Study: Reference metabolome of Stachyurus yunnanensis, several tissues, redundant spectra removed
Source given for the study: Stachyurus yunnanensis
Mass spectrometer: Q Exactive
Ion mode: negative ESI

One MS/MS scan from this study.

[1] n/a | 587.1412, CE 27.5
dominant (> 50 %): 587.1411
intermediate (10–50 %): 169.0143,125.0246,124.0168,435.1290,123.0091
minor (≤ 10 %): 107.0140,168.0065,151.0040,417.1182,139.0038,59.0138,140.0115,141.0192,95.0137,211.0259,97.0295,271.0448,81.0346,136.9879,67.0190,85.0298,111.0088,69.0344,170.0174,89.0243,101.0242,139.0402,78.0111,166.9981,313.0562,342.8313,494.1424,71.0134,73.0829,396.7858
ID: Formula C28H28O14 ([M-H]-), rings plus double bonds: 15. No structure assigned.
